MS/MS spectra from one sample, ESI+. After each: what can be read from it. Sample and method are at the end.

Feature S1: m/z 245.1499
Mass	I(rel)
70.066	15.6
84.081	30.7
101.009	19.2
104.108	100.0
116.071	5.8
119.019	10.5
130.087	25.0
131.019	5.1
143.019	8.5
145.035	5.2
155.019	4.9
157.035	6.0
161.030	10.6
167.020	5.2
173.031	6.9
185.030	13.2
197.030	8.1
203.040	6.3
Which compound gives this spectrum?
Likely formula C11H20N2O4 ([M+H]+, ion C11H21N2O4+). Class: Carboxylic acids and derivatives. CE 27.5.
Peak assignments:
70.066: C4H8N+
84.081: C5H10N+
104.108: C5H14NO+
116.071: C5H10NO2+
130.087: C6H12NO2+

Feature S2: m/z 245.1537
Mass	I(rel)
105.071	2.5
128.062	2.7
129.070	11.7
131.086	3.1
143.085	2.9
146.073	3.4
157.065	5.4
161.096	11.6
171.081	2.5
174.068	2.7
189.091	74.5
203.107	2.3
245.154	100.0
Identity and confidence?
Composition C16H21O2+; not identified further. CE 27.5.
Peak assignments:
129.070: C10H9+
131.086: C10H11+
157.065: C11H9O+ (C5H12O lost)
161.096: C11H13O+ (C5H8O lost)
189.091: C12H13O2+ (C4H8 lost)
245.154: C16H21O2+ precursor

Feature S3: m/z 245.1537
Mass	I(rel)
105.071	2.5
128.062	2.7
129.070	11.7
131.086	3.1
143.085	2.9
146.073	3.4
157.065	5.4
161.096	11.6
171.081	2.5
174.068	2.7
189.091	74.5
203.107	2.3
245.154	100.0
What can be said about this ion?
Composition C16H21O2+; not identified further. CE 27.5.
Peak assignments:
129.070: C10H9+
131.086: C10H11+
157.065: C11H9O+ (C5H12O lost)
161.096: C11H13O+ (C5H8O lost)
189.091: C12H13O2+ (C4H8 lost)
245.154: C16H21O2+ precursor

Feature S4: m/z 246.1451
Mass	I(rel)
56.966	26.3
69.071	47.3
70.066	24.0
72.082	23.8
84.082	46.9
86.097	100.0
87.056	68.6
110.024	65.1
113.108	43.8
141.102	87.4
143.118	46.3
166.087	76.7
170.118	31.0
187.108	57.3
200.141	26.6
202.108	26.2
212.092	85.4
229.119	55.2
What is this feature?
Likely formula C10H19N3O4 ([M+H]+, ion C10H20N3O4+). Class: Carboxylic acids and derivatives. CE 27.5.
Peak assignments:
69.071: C5H9+
70.066: C4H8N+
72.082: C4H10N+
84.082: C5H10N+
86.097: C5H12N+
87.056: C3H7N2O+
110.024: C5H4NO2+
113.108: C6H13N2+
141.102: C7H13N2O+
143.118: C7H15N2O+
166.087: C9H12NO2+ (CH8N2O2 lost)
170.118: C9H16NO2+ (CH4N2O2 lost)
187.108: C8H15N2O3+ (C2H5NO lost)
202.108: C9H16NO4+ (CH4N2 lost)
229.119: C10H17N2O4+ (NH3 lost)
Ranked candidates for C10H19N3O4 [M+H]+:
Asparaginyl-Isoleucine, CCC(C)C(NC(=O)C(N)CC(N)=O)C(=O)O 18%
Asn-Leu, CC(C)CC(NC(=O)C(N)CC(N)=O)C(=O)O 4%
something else 78%

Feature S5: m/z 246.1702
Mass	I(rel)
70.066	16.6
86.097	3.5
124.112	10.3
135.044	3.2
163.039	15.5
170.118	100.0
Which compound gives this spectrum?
Composition C12H24NO4+; not identified further. CE 27.5.
Peak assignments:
70.066: C4H8N+
124.112: C8H14N+
170.118: C9H16NO2+ (C3H8O2 lost)

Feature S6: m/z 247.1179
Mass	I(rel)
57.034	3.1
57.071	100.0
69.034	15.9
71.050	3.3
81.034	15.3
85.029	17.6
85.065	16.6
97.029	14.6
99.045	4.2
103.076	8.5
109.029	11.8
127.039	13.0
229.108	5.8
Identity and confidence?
Composition C11H19O6+; not identified further. CE 27.5.
Peak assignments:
57.071: C4H9+
69.034: C4H5O+
81.034: C5H5O+
85.029: C4H5O2+
85.065: C5H9O+
97.029: C5H5O2+
99.045: C5H7O2+
103.076: C5H11O2+
109.029: C6H5O2+
127.039: C6H7O3+
229.108: C11H17O5+ (H2O lost)

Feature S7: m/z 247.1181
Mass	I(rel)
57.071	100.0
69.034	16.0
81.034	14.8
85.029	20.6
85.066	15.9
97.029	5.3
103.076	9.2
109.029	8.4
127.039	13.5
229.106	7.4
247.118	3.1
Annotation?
Composition C11H19O6+; not identified further. CE 27.5.
Peak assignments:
57.071: C4H9+
69.034: C4H5O+
81.034: C5H5O+
85.029: C4H5O2+
85.066: C5H9O+
97.029: C5H5O2+
103.076: C5H11O2+
109.029: C6H5O2+
127.039: C6H7O3+
247.118: C11H19O6+ precursor

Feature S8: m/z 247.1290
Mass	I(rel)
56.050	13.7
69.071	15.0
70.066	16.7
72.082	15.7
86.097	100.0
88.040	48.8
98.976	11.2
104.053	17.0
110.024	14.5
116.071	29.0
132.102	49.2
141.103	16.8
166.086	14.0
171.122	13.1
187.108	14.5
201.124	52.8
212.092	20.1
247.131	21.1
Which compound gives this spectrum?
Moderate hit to aspartylleucine, C(=O)(NC(CC(C)C)C(=O)O)C(N)CC(=O)O; C10H18N2O5 as [M+H]+. The formula is firmer than the structure. Class: Organic acids and derivatives > Carboxylic acids and derivatives. CE 27.5.
Peak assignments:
56.050: C3H6N+
69.071: C5H9+
70.066: C4H8N+
72.082: C4H10N+
86.097: C5H12N+
88.040: C3H6NO2+
110.024: C5H4NO2+
116.071: C5H10NO2+
132.102: C6H14NO2+
141.103: C7H13N2O+
166.086: C9H12NO2+ (CH7NO3 lost)
187.108: C8H15N2O3+ (C2H4O2 lost)
201.124: C9H17N2O3+ (CH2O2 lost)
212.092: C10H14NO4+ (H2O + NH3 lost)
247.131: C10H19N2O5+ precursor

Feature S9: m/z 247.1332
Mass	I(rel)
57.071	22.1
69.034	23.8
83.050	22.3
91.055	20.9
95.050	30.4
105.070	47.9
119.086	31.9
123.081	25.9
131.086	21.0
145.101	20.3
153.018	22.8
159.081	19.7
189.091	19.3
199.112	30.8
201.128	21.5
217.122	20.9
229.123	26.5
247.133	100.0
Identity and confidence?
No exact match. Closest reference: Dihydroartemisinin, CC1CCC2C(C)C(O)OC3OC4(C)CCC1C32OO4 ([M+H-2H2O]+ 249.1485), shifted by -2.0157 (-H2). That gives C15H19O3+. The link is tentative. CE 27.5.
Peak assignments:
69.034: C4H5O+
83.050: C5H7O+
91.055: C7H7+
95.050: C6H7O+
105.070: C8H9+
119.086: C9H11+
123.081: C8H11O+
131.086: C10H11+
145.101: C11H13+
159.081: C11H11O+ (C4H8O2 lost)
189.091: C12H13O2+ (C3H6O lost)
201.128: C14H17O+ (CH2O2 lost)
229.123: C15H17O2+ (H2O lost)
247.133: C15H19O3+ precursor

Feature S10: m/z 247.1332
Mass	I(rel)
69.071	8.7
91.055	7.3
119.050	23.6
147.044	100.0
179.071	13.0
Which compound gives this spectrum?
Composition C15H19O3+; not identified further. Class: Cinnamic acids and derivatives. CE 27.5.
Peak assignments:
69.071: C5H9+
91.055: C7H7+
119.050: C8H7O+
147.044: C9H7O2+
179.071: C10H11O3+ (C5H8 lost)

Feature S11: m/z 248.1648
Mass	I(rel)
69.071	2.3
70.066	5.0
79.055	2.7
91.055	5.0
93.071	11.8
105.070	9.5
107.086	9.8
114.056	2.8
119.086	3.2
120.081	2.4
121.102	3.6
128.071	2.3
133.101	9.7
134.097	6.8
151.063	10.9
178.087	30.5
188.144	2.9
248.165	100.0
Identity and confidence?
Composition C15H22NO2+; not identified further. CE 27.5.
Peak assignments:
69.071: C5H9+
70.066: C4H8N+
79.055: C6H7+
91.055: C7H7+
93.071: C7H9+
105.070: C8H9+
107.086: C8H11+
114.056: C5H8NO2+
119.086: C9H11+
120.081: C8H10N+
121.102: C9H13+
128.071: C6H10NO2+
133.101: C10H13+
134.097: C9H12N+
151.063: C8H9NO2+•
178.087: C10H12NO2+ (C5H10 lost)
188.144: C13H18N+ (C2H4O2 lost)
248.165: C15H22NO2+ precursor

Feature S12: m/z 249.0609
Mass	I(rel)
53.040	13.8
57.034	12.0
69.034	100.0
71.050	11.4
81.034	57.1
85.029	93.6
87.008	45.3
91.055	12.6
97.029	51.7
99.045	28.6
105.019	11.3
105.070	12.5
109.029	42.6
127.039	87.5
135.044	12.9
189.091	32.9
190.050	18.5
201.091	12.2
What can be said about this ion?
Composition C9H13O8+; not identified further. CE 27.5.
Peak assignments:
53.040: C4H5+
57.034: C3H5O+
69.034: C4H5O+
71.050: C4H7O+
81.034: C5H5O+
85.029: C4H5O2+
87.008: C3H3O3+
91.055: C7H7+
97.029: C5H5O2+
99.045: C5H7O2+
105.019: C3H5O4+
109.029: C6H5O2+
127.039: C6H7O3+
135.044: C8H7O2+
Ranked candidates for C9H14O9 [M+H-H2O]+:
O=C(O)CC(=O)OCC1OC(O)C(O)C(O)C1O 53%
O=CC(O)C(O)C(O)C(O)COC(=O)CC(=O)O 4%
something else 43%

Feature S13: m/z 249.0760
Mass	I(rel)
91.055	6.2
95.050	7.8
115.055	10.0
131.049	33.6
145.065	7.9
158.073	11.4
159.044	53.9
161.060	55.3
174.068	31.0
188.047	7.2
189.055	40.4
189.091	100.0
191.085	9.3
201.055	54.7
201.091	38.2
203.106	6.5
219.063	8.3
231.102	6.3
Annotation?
Composition C13H13O5+; not identified further. CE 27.5.
Peak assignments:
91.055: C7H7+
95.050: C6H7O+
115.055: C9H7+
131.049: C9H7O+
145.065: C10H9O+
158.073: C11H10O+•
159.044: C10H7O2+ (C3H6O3 lost)
161.060: C10H9O2+ (C3H4O3 lost)
174.068: C11H10O2+•
189.055: C11H9O3+ (C2H4O2 lost)
201.055: C12H9O3+ (CH4O2 lost)

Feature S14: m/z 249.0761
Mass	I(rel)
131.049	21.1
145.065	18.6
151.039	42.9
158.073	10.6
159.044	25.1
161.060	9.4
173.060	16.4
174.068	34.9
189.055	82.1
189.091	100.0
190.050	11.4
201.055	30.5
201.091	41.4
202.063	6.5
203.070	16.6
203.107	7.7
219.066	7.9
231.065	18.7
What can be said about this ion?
Composition C13H13O5+; not identified further. CE 27.5.
Peak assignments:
131.049: C9H7O+
145.065: C10H9O+
151.039: C8H7O3+ (C5H6O2 lost)
158.073: C11H10O+•
159.044: C10H7O2+ (C3H6O3 lost)
161.060: C10H9O2+ (C3H4O3 lost)
173.060: C11H9O2+ (C2H4O3 lost)
174.068: C11H10O2+•
189.055: C11H9O3+ (C2H4O2 lost)
201.055: C12H9O3+ (CH4O2 lost)
203.070: C12H11O3+ (CH2O2 lost)
219.066: C12H11O4+ (CH2O lost)
231.065: C13H11O4+ (H2O lost)

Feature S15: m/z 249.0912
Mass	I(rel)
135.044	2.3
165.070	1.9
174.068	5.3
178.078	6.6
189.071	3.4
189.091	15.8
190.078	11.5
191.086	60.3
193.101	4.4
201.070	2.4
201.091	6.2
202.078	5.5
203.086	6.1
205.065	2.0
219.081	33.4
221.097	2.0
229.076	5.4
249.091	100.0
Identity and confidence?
Composition C17H13O2+; not identified further. CE 27.5.
Peak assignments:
178.078: C14H10+•
189.071: C15H9+ (C2H4O2 lost)
190.078: C15H10+•
191.086: C15H11+ (C2H2O2 lost)
193.101: C15H13+ (C2O2 lost)
203.086: C16H11+ (CH2O2 lost)
219.081: C16H11O+ (CH2O lost)
249.091: C17H13O2+ precursor

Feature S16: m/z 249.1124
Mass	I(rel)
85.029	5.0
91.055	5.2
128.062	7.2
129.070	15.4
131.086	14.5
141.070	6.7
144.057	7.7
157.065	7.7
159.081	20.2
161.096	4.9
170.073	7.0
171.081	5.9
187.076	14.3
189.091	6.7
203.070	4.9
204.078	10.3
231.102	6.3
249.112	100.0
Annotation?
Composition C14H17O4+; not identified further. CE 27.5.
Peak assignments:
85.029: C4H5O2+
91.055: C7H7+
128.062: C10H8+•
129.070: C10H9+
131.086: C10H11+
141.070: C11H9+
144.057: C10H8O+•
157.065: C11H9O+ (C3H8O3 lost)
159.081: C11H11O+ (C3H6O3 lost)
161.096: C11H13O+ (C3H4O3 lost)
170.073: C12H10O+•
171.081: C12H11O+ (C2H6O3 lost)
187.076: C12H11O2+ (C2H6O2 lost)
189.091: C12H13O2+ (C2H4O2 lost)
203.070: C12H11O3+ (C2H6O lost)
204.078: C12H12O3+•
231.102: C14H15O3+ (H2O lost)
249.112: C14H17O4+ precursor

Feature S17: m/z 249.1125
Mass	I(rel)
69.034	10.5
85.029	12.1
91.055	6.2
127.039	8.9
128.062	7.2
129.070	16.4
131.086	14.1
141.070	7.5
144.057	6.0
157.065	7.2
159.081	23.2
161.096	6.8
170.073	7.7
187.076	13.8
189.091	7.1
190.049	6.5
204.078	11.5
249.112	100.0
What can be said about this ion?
Composition C14H17O4+; not identified further. CE 27.5.
Peak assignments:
69.034: C4H5O+
85.029: C4H5O2+
91.055: C7H7+
127.039: C6H7O3+
128.062: C10H8+•
129.070: C10H9+
131.086: C10H11+
141.070: C11H9+
144.057: C10H8O+•
157.065: C11H9O+ (C3H8O3 lost)
159.081: C11H11O+ (C3H6O3 lost)
161.096: C11H13O+ (C3H4O3 lost)
170.073: C12H10O+•
187.076: C12H11O2+ (C2H6O2 lost)
189.091: C12H13O2+ (C2H4O2 lost)
204.078: C12H12O3+•
249.112: C14H17O4+ precursor

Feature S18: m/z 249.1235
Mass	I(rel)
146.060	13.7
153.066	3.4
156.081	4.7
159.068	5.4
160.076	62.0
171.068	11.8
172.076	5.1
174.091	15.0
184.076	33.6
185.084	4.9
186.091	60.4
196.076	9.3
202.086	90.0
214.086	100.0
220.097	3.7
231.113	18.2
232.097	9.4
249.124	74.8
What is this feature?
Formula only (level 4): C13H16N2O3, [M+H]+. CE 27.5.
Peak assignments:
146.060: C9H8NO+
156.081: C11H10N+ (C2H7NO3 lost)
160.076: C10H10NO+ (C3H7NO2 lost)
171.068: C11H9NO+•
172.076: C11H10NO+ (C2H7NO2 lost)
174.091: C11H12NO+ (C2H5NO2 lost)
184.076: C12H10NO+ (CH7NO2 lost)
186.091: C12H12NO+ (CH5NO2 lost)
196.076: C13H10NO+ (2 H2O + NH3 lost)
202.086: C12H12NO2+ (CH5NO lost)
214.086: C13H12NO2+ (H2O + NH3 lost)
231.113: C13H15N2O2+ (H2O lost)
232.097: C13H14NO3+ (NH3 lost)
249.124: C13H17N2O3+ precursor

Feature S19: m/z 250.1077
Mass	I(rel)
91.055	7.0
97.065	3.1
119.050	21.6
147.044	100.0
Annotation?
Composition C13H16NO4+; not identified further. Class: Cinnamic acids and derivatives. CE 27.5.
Peak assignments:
91.055: C7H7+
119.050: C8H7O+
147.044: C9H7O2+

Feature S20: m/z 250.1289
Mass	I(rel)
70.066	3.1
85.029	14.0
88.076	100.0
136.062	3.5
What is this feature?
Likely formula C10H19NO6 ([M+H]+, ion C10H20NO6+). CE 27.5.
Peak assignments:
85.029: C4H5O2+
88.076: C4H10NO+
Ranked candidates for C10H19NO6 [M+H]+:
2-(hydroxymethyl)-6-morpholin-4-yloxane-3,4,5-triol, OCC1OC(N2CCOCC2)C(O)C(O)C1O 9%
N-[3,4,5-trihydroxy-6-(hydroxymethyl)oxan-2-yl]butanamide, CCCC(=O)NC1OC(CO)C(O)C(O)C1O 3%
something else 88%

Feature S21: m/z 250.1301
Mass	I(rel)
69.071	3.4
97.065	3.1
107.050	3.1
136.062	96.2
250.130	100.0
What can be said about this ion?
Composition C11H16N5O2+; not identified further. CE 27.5.
Peak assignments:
136.062: C5H6N5+
250.130: C11H16N5O2+ precursor

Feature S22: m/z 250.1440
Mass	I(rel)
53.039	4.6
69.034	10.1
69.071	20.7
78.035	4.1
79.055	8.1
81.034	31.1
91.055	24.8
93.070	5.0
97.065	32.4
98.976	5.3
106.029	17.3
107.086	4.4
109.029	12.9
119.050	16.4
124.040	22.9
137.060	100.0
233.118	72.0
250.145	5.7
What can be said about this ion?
Composition C14H20NO3+; not identified further. CE 27.5.
Peak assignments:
53.039: C4H5+
69.034: C4H5O+
69.071: C5H9+
78.035: C5H4N+
79.055: C6H7+
81.034: C5H5O+
91.055: C7H7+
93.070: C7H9+
97.065: C6H9O+
106.029: C6H4NO+
107.086: C8H11+
109.029: C6H5O2+
119.050: C8H7O+
124.040: C6H6NO2+
137.060: C8H9O2+
233.118: C14H17O3+ (NH3 lost)
250.145: C14H20NO3+ precursor

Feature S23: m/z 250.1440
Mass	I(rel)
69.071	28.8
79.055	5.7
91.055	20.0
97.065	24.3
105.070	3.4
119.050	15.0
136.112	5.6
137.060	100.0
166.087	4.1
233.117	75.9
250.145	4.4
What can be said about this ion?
Composition C14H20NO3+; not identified further. CE 27.5.
Peak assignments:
69.071: C5H9+
79.055: C6H7+
91.055: C7H7+
97.065: C6H9O+
119.050: C8H7O+
136.112: C9H14N+
137.060: C8H9O2+
166.087: C9H12NO2+ (C5H8O lost)
233.117: C14H17O3+ (NH3 lost)
250.145: C14H20NO3+ precursor

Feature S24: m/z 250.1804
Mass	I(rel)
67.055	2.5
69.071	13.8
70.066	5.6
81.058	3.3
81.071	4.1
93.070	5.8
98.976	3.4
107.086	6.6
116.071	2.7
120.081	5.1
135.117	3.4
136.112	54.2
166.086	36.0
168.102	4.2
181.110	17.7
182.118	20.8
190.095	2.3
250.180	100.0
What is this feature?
Likely formula C15H23NO2 ([M+H]+, ion C15H24NO2+). Class: Carboxylic acids and derivatives. CE 27.5.
Peak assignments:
67.055: C5H7+
69.071: C5H9+
70.066: C4H8N+
81.071: C6H9+
93.070: C7H9+
107.086: C8H11+
116.071: C5H10NO2+
120.081: C8H10N+
135.117: C10H15+
136.112: C9H14N+
166.086: C9H12NO2+ (C6H12 lost)
168.102: C9H14NO2+ (C6H10 lost)
181.110: C10H15NO2+•
182.118: C10H16NO2+ (C5H8 lost)
250.180: C15H24NO2+ precursor

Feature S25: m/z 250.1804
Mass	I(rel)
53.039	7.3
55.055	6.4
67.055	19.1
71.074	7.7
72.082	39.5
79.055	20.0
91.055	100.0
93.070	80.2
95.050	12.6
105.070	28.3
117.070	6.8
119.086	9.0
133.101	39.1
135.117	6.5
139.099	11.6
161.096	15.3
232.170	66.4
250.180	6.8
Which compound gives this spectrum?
Likely formula C15H23NO2 ([M+H]+, ion C15H24NO2+). CE 27.5.
Peak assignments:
53.039: C4H5+
55.055: C4H7+
67.055: C5H7+
72.082: C4H10N+
79.055: C6H7+
91.055: C7H7+
93.070: C7H9+
95.050: C6H7O+
105.070: C8H9+
117.070: C9H9+
119.086: C9H11+
133.101: C10H13+
135.117: C10H15+
161.096: C11H13O+ (C4H11NO lost)
232.170: C15H22NO+ (H2O lost)
250.180: C15H24NO2+ precursor
Ranked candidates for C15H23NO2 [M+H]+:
C=CC=CC=CCCC=CC(=O)NCC(C)(C)O (in silico) 17%
something else 83%

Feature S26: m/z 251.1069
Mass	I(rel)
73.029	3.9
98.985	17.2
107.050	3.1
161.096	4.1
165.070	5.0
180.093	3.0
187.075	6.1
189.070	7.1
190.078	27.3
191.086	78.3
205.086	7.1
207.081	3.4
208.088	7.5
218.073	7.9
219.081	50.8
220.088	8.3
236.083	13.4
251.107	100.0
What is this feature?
Composition C17H15O2+; not identified further. CE 27.5.
Peak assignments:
73.029: C3H5O2+
165.070: C13H9+ (C4H6O2 lost)
187.075: C12H11O2+ (C5H4 lost)
189.070: C15H9+ (C2H6O2 lost)
190.078: C15H10+•
191.086: C15H11+ (C2H4O2 lost)
207.081: C15H11O+ (C2H4O lost)
218.073: C16H10O+•
219.081: C16H11O+ (CH4O lost)
220.088: C16H12O+•
236.083: C16H12O2+•
251.107: C17H15O2+ precursor

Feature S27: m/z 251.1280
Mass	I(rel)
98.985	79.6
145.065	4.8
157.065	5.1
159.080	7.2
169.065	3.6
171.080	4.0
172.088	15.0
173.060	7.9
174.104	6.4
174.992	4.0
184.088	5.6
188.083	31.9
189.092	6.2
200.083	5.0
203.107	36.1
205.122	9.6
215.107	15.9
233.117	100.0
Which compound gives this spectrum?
Likely formula C14H18O4 ([M+H]+, ion C14H19O4+). CE 27.5.
Peak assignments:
145.065: C10H9O+
157.065: C11H9O+ (C3H10O3 lost)
159.080: C11H11O+ (C3H8O3 lost)
171.080: C12H11O+ (C2H8O3 lost)
172.088: C12H12O+•
173.060: C11H9O2+ (C3H10O2 lost)
188.083: C12H12O2+•
189.092: C12H13O2+ (C2H6O2 lost)
203.107: C13H15O2+ (CH4O2 lost)
205.122: C13H17O2+ (CH2O2 lost)
215.107: C14H15O2+ (2 H2O lost)
233.117: C14H17O3+ (H2O lost)

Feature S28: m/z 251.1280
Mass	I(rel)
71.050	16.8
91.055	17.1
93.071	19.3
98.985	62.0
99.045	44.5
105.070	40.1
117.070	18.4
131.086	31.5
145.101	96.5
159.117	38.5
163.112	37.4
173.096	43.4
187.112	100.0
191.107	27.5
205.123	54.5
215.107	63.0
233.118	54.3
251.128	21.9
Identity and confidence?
Composition C14H19O4+; not identified further. CE 27.5.
Peak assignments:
71.050: C4H7O+
91.055: C7H7+
93.071: C7H9+
99.045: C5H7O2+
105.070: C8H9+
117.070: C9H9+
131.086: C10H11+
145.101: C11H13+
159.117: C12H15+ (C2H4O4 lost)
163.112: C11H15O+ (C3H4O3 lost)
173.096: C12H13O+ (C2H6O3 lost)
187.112: C13H15O+ (CH2O2 + H2O lost)
191.107: C12H15O2+ (C2H4O2 lost)
205.123: C13H17O2+ (CH2O2 lost)
215.107: C14H15O2+ (2 H2O lost)
233.118: C14H17O3+ (H2O lost)
251.128: C14H19O4+ precursor

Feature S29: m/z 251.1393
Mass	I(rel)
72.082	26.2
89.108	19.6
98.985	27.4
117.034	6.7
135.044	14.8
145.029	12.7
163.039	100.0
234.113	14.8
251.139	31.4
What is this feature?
Formula C13H18N2O3, ion [M+H]+. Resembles Caffeoyl putrescin (NCCCCNC(=O)C=Cc1ccc(O)c(O)c1) but not peak for peak; possibly an isomer. (Phenylpropanoids and polyketides > Cinnamic acids and derivatives). CE 27.5.
Peak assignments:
72.082: C4H10N+
89.108: C4H13N2+
117.034: C8H5O+
135.044: C8H7O2+
163.039: C9H7O3+ (C4H12N2 lost)
234.113: C13H16NO3+ (NH3 lost)
251.139: C13H19N2O3+ precursor

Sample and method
Study organism: Zanthoxylum armatum
Mass spectrometer: Q Exactive
Study: Reference metabolome of Zanthoxylum armatum, several tissues, redundant spectra removed
